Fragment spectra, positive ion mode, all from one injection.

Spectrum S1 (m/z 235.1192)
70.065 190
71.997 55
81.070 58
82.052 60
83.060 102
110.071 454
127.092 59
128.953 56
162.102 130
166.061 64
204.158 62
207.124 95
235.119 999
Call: The ion is C11H15N4O2+. Class: Carboxylic acids and derivatives. Eluted at 1079 s.
Peak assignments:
70.065: C4H8N+ (loss of C7H7N3O2)
81.070: C6H9+ (loss of C5H6N4O2)
83.060: C4H7N2+ (loss of C7H8N2O2)
110.071: C5H8N3+ (loss of C6H7NO2)
162.102: C9H12N3+ (loss of C2H3NO2)
166.061: C7H8N3O2+ (loss of C4H7N)
207.124: C10H15N4O+ (loss of CO)
235.119: C11H15N4O2+ precursor

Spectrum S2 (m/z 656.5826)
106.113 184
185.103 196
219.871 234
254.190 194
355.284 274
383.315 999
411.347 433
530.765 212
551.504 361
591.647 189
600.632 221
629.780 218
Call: C39H78NO6+; most likely C39H74O6 as [M+NH4]+. No structure assigned. Class: Glycerolipids. Eluted at 1091 s.
Peak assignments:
254.190: C18H24N+
355.284: C21H39O4+
383.315: C23H43O4+
411.347: C25H47O4+
551.504: C35H67O4+ (loss of C4H11NO2)

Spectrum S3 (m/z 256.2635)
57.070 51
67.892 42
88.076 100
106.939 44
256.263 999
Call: C16H34NO+; most likely C16H33NO as [M+H]+. No structure assigned. Eluted at 1123 s.
Structure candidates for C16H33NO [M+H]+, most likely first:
4-Dodecylmorpholine, CCCCCCCCCCCCN1CCOCC1 (0.42)
other (0.58)
Peak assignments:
57.070: C4H9+ (loss of C12H25NO)
88.076: C4H10NO+ (loss of C12H24)
256.263: C16H34NO+ precursor

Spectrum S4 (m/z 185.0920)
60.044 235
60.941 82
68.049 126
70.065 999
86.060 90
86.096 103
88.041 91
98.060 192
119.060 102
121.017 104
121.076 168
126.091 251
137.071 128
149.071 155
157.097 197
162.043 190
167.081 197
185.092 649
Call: C8H13N2O3+; most likely C8H12N2O3 as [M+H]+. No structure assigned. Eluted at 1125 s.
Structure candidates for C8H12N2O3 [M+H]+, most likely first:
O=C1NC(CO)C(=O)N2CCCC12 (0.39)
other (0.61)
Peak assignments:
60.044: C2H6NO+ (loss of C6H7NO2)
68.049: C4H6N+ (loss of C4H7NO3)
70.065: C4H8N+ (loss of C4H5NO3)
86.060: C4H8NO+ (loss of C4H5NO2)
86.096: C5H12N+ (loss of C3HNO3)
98.060: C5H8NO+ (loss of C3H5NO2)
119.060: C7H7N2+ (loss of CH6O3)
121.076: C7H9N2+ (loss of CH2O2 + H2O)
126.091: C7H12NO+ (loss of CHNO2)
137.071: C7H9N2O+ (loss of CH4O2)
149.071: C8H9N2O+ (loss of 2 H2O)
157.097: C7H13N2O2+ (loss of CO)
167.081: C8H11N2O2+ (loss of H2O)
185.092: C8H13N2O3+ precursor

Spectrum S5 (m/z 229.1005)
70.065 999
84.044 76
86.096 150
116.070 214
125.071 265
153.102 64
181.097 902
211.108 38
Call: The ion is C10H17N2O2S+. Class: Carboxylic acids and derivatives. Eluted at 1140 s.
Peak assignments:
70.065: C4H8N+ (loss of C6H9NO2S)
84.044: C4H6NO+ (loss of C6H11NOS)
86.096: C5H12N+ (loss of C5H5NO2S)
116.070: C5H10NO2+ (loss of C5H7NS)
125.071: C6H9N2O+ (loss of C4H8OS)
153.102: C8H13N2O+ (loss of C2H4OS)
181.097: C9H13N2O2+ (loss of CH4S)

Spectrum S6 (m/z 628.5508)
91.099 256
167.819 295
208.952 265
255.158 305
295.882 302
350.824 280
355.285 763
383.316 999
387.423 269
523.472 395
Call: Tentative composition C37H74NO6+. Eluted at 1189 s.
Peak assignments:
255.158: C14H23O4+
355.285: C21H39O4+
383.316: C23H43O4+
523.472: C33H63O4+ (loss of C4H11NO2)

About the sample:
Sample origin: Bifidobacterium longum
Instrument: Orbitrap Fusion Lumos
Preparation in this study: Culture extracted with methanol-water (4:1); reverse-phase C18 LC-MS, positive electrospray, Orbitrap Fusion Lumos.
Extract: methanol-water (4:1)
Treatment: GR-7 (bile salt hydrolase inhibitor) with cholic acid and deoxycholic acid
Time: 8 hours
Material: culture
Method: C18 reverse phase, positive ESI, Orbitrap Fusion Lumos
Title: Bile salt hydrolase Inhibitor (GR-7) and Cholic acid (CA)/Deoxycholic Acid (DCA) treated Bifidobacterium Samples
Tags: Bifidobacterium, Bile Acids, GR-7
MassIVE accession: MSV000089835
